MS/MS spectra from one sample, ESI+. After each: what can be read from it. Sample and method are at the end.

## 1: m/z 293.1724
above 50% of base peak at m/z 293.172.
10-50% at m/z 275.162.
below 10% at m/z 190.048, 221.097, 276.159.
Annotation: Likely formula C15H26O4 ([M+Na]+, ion C15H26NaO4+). Estimated probability 0.91. RT 2.9 min.
Peak assignments: m/z 293.172 C15H26NaO4+ (precursor); m/z 275.162 C15H24NaO3+ loss of H2O

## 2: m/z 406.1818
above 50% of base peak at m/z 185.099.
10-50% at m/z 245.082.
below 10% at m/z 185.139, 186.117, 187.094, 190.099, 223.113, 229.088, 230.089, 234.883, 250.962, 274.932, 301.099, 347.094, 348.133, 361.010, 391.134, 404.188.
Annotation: The ion is C22H26F2NO4+. Estimated probability 0.94. RT 4.5 min.
Peak assignments: m/z 185.099 C7H15F2O3+

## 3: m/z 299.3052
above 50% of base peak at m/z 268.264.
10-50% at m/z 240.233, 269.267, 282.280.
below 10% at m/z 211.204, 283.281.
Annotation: Likely formula C18H38N2O ([M+H]+, ion C18H39N2O+). Estimated probability 0.99. RT 5.9 min.
Candidates for C18H38N2O [M+H]+, with the chance of each: N-[3-(methylamino)propyl]tetradecanamide, CCCCCCCCCCCCCC(=O)NCCCNC, p=0.50; other, p=0.50
Peak assignments: m/z 268.264 C17H34NO+ loss of CH5N; m/z 240.233 C15H30NO+ loss of C3H9N

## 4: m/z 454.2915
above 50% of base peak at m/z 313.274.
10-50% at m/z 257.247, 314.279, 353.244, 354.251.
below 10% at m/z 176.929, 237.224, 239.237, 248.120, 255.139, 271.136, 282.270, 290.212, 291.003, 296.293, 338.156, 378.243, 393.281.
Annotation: [M+H]+ of LPE 16:0, C21H44NO7P (rule-based lipid annotation). RT 6.4 min.
Peak assignments: m/z 353.244 C17H38O5P+; m/z 313.274 C19H37O3+; m/z 296.293 C19H38NO+; m/z 290.212 C18H28NO2+; m/z 257.247 C16H33O2+; m/z 239.237 C16H31O+

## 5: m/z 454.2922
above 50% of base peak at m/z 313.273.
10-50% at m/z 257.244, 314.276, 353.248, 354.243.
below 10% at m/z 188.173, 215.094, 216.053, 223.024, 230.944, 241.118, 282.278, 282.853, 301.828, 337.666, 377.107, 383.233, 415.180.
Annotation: Lipid: LPE 16:0 (C21H44NO7P, [M+H]+). Branching and the place of the chain on the backbone are not determined. RT 6.4 min.
Peak assignments: m/z 383.233 C21H36O4P+ loss of H9NO3; m/z 313.273 C19H37O3+; m/z 282.278 C18H36NO+

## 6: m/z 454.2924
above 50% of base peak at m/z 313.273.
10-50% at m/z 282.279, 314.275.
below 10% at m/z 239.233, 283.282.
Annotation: lysophosphatidylethanolamine; LPE 16:0; C21H44NO7P; [M+H]+. RT 6.5 min.
Peak assignments: m/z 313.273 C19H37O3+; m/z 282.279 C18H36NO+

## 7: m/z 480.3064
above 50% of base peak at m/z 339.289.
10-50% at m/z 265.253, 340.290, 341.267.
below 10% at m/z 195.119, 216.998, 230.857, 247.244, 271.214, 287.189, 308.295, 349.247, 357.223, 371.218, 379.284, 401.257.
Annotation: Level 3: LPE 18:1 | C23H46NO7P | [M+H]+. The chain is known only by its carbons and double bonds. RT 6.5 min.
Peak assignments: m/z 379.284 C23H39O4+; m/z 371.218 C16H36O7P+; m/z 341.267 C20H37O4+; m/z 339.289 C21H39O3+; m/z 308.295 C20H38NO+; m/z 265.253 C18H33O+

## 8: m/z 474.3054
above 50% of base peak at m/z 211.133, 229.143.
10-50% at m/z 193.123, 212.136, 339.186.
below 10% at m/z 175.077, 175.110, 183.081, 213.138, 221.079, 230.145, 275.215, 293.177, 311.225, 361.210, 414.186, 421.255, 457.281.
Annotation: The ion is C24H44NO8+. Estimated probability 0.98. RT 6.8 min.
Peak assignments: m/z 457.281 C24H41O8+ loss of NH3; m/z 229.143 C12H21O4+; m/z 211.133 C12H19O3+; m/z 193.123 C12H17O2+

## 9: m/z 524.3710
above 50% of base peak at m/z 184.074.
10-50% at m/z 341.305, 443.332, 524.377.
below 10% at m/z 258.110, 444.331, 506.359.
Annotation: The ion is C26H55NO7P+. Class: Glycerophospholipids. Estimated probability 1.00. RT 7.2 min.
Peak assignments: m/z 506.359 C26H53NO6P+ loss of H2O; m/z 341.305 C21H41O3+; m/z 258.110 C8H21NO6P+; m/z 184.074 C5H15NO4P+

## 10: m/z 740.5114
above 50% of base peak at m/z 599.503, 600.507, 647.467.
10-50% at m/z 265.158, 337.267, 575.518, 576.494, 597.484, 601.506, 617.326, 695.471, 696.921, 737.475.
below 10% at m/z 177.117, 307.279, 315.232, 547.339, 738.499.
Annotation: Unknown. RT 8.0 min.

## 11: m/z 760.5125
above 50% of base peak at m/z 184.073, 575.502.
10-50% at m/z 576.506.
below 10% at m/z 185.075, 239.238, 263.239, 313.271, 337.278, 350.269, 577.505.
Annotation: Fragments are those of a phosphatidylserine. Mass fits PS 34:2, C40H74NO10P, as [M+H]+. RT 8.2 min.
Peak assignments: m/z 575.502 C37H67O4+; m/z 350.269 C21H36NO3+

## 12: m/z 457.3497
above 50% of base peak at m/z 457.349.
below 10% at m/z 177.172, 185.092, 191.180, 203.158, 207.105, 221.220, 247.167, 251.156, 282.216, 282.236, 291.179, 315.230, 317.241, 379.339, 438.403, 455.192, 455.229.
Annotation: Unassigned. RT 8.2 min.

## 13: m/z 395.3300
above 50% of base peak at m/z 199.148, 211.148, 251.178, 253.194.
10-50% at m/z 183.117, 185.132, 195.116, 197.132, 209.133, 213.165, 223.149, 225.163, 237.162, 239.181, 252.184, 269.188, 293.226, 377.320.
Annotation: The ion is C28H43O+. Estimated probability 1.00. RT 8.9 min.
Candidates for C28H42O [M+H]+, with the chance of each: CC(C)C(C)C=CC(C)C1CC=C2C3=C(CCC21C)C1(C)CCC(O)CC1=CC3, p=0.11; other, p=0.89
Peak assignments: m/z 377.320 C28H41+ loss of H2O; m/z 293.226 C22H29+; m/z 253.194 C19H25+; m/z 225.163 C17H21+; m/z 223.149 C17H19+; m/z 211.148 C16H19+; m/z 209.133 C16H17+; m/z 199.148 C15H19+; m/z 197.132 C15H17+; m/z 195.116 C15H15+; m/z 185.132 C14H17+; m/z 183.117 C14H15+

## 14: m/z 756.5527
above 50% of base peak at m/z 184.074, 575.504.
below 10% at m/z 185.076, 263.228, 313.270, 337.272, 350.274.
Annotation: Level 3: PC 34:3 | C42H78NO8P | [M+H]+. RT 9.0 min.
Peak assignments: m/z 575.504 C37H67O4+; m/z 337.272 C21H37O3+; m/z 184.074 C5H15NO4P+

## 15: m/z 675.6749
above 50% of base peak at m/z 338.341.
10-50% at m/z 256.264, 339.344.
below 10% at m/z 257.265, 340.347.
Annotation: The ion is C44H87N2O2+. Estimated probability 0.96. RT 9.1 min.
Peak assignments: m/z 338.341 C22H44NO+; m/z 256.264 C16H34NO+

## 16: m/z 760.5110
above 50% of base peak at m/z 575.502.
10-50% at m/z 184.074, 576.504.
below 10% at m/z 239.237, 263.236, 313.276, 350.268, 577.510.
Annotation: phosphatidylserine; PS 34:2; C40H74NO10P; [M+H]+. RT 9.2 min.
Peak assignments: m/z 575.502 C37H67O4+; m/z 350.268 C21H36NO3+; m/z 239.237 C16H31O+

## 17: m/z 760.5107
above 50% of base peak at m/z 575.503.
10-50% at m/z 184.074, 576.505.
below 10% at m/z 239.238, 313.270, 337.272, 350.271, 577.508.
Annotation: Lipid: PS 34:2 (C40H74NO10P, [M+H]+). RT 9.2 min.
Peak assignments: m/z 575.503 C37H67O4+; m/z 337.272 C21H37O3+

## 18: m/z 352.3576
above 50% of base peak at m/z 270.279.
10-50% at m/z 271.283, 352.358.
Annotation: Likely formula C23H45NO ([M+H]+, ion C23H46NO+). Estimated probability 0.91. RT 9.3 min.
Candidates for C23H45NO [M+H]+, with the chance of each: N-cyclohexylheptadecanamide, CCCCCCCCCCCCCCCCC(=O)NC1CCCCC1, p=0.25; CCCCCCCCCCCCCCCC(=O)N(C)C1CCCCC1 (in silico), p=0.04; other, p=0.71
Peak assignments: m/z 352.358 C23H46NO+ (precursor); m/z 270.279 C17H36NO+ loss of C6H10

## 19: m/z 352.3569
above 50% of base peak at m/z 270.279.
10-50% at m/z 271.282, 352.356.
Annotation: Likely formula C23H45NO ([M+H]+, ion C23H46NO+). Estimated probability 0.91. RT 9.3 min.
Candidates for C23H45NO [M+H]+, with the chance of each: N-cyclohexylheptadecanamide, CCCCCCCCCCCCCCCCC(=O)NC1CCCCC1, p=0.25; CCCCCCCCCCCCCCCC(=O)N(C)C1CCCCC1 (in silico), p=0.04; other, p=0.71
Peak assignments: m/z 352.356 C23H46NO+ (precursor); m/z 270.279 C17H36NO+ loss of C6H10

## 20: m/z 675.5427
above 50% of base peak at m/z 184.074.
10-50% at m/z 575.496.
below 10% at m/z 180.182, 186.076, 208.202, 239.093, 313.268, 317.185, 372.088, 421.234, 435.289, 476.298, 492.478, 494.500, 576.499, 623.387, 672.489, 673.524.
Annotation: Lipid: SM 32:1;O2 (C37H75N2O6P, [M+H]+). RT 9.5 min.
Peak assignments: m/z 184.074 C5H15NO4P+

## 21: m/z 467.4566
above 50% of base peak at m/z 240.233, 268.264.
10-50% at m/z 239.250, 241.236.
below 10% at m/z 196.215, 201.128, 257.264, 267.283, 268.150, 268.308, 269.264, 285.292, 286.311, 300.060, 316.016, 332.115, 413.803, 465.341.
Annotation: Likely formula C29H58N2O2 ([M+H]+, ion C29H59N2O2+). Class: Fatty Acyls. Estimated probability 0.92. RT 9.5 min.
Peak assignments: m/z 286.311 C18H40NO+; m/z 268.264 C17H34NO+; m/z 240.233 C15H30NO+

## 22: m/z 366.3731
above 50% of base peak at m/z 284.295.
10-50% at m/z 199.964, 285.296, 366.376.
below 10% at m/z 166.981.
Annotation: Likely formula C24H47NO ([M+H]+, ion C24H48NO+). Estimated probability 0.93. RT 9.6 min.
Candidates for C24H47NO [M+H]+, with the chance of each: N-cyclohexyloctadecanamide, CCCCCCCCCCCCCCCCCC(=O)NC1CCCCC1, p=0.47; other, p=0.53
Peak assignments: m/z 366.376 C24H48NO+ (precursor); m/z 284.295 C18H38NO+ loss of C6H10

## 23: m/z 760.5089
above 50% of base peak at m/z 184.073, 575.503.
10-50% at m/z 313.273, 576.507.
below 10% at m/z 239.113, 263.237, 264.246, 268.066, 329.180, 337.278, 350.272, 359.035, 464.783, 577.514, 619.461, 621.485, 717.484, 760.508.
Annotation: Level 3: PS 34:2 | C40H74NO10P | [M+H]+. RT 9.7 min.
Peak assignments: m/z 760.508 C40H75NO10P+ (precursor); m/z 621.485 C34H70O7P+; m/z 575.503 C37H67O4+; m/z 313.273 C19H37O3+; m/z 263.237 C18H31O+; m/z 239.113 C9H19O7+

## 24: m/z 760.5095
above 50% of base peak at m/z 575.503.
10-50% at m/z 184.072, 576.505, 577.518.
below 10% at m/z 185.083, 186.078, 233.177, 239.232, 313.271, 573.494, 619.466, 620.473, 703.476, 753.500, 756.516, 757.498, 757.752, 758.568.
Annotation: Lipid: PS 34:2 (C40H74NO10P, [M+H]+). Sum composition; the individual chains are not resolved. RT 9.7 min.
Peak assignments: m/z 577.518 C37H69O4+; m/z 575.503 C37H67O4+

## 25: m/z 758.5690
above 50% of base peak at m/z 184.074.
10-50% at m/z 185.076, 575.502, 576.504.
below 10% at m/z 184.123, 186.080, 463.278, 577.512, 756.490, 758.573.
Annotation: [M+H]+ of PC 34:2, C42H80NO8P (rule-based lipid annotation). RT 9.8 min.
Peak assignments: m/z 758.573 C42H81NO8P+ (precursor); m/z 575.502 C37H67O4+; m/z 184.074 C5H15NO4P+

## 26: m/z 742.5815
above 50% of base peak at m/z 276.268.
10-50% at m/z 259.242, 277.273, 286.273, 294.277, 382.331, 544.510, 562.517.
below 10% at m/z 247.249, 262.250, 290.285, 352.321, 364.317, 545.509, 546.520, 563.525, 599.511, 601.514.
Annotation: [M+H]+ of HexCer 36:2;O3, C42H79NO9. Estimated probability 0.93. RT 9.9 min.
Peak assignments: m/z 562.517 C36H68NO3+; m/z 545.509 C40H65+; m/z 544.510 C36H66NO2+; m/z 382.331 C23H44NO3+; m/z 352.321 C22H42NO2+; m/z 290.285 C20H36N+; m/z 286.273 C17H36NO2+; m/z 276.268 C19H34N+; m/z 259.242 C19H31+

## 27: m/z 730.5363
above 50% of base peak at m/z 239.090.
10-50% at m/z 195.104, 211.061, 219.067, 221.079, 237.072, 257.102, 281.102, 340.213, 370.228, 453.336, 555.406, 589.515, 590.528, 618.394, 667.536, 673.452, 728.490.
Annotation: Level 3: PE 35:2 | C40H76NO8P | [M+H]+. RT 10.2 min.
Peak assignments: m/z 590.528 C34H73NO4P+; m/z 555.406 C31H58NO5P+•; m/z 453.336 C26H48NO3P+•; m/z 340.213 C18H30NO5+; m/z 239.090 C12H15O5+; m/z 219.067 C15H9NO+•; m/z 211.061 C10H11O5+; m/z 195.104 C14H13N+•

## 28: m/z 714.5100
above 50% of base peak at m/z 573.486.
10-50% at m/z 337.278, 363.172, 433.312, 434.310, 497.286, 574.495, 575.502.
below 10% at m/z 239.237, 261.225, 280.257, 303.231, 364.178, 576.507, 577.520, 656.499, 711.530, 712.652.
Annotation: phosphatidylethanolamine; PE 34:3; C39H72NO8P; [M+H]+. Only the total of carbons and double bonds is known. RT 10.4 min.
Peak assignments: m/z 656.499 C37H71NO6P+ loss of C2H2O2; m/z 577.520 C37H69O4+; m/z 575.502 C37H67O4+; m/z 574.495 C33H69NO4P+; m/z 573.486 C37H65O4+; m/z 363.172 C20H28O4P+; m/z 303.231 C20H31O2+; m/z 239.237 C16H31O+

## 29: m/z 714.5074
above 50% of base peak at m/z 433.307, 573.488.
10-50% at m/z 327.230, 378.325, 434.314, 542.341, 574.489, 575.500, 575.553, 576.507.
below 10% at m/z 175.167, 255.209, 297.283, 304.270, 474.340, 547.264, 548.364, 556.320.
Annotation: [M+H]+ of PE 34:3, C39H72NO8P (rule-based lipid annotation). RT 10.4 min.
Peak assignments: m/z 573.488 C37H65O4+; m/z 433.307 C23H46O5P+; m/z 327.230 C15H36O5P+

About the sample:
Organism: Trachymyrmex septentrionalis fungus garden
Instrument: maXis
Method: C18 reversed phase, ESI, maXis Q-TOF
Material: fungus garden
Extract: dichloromethane/methanol
Dataset: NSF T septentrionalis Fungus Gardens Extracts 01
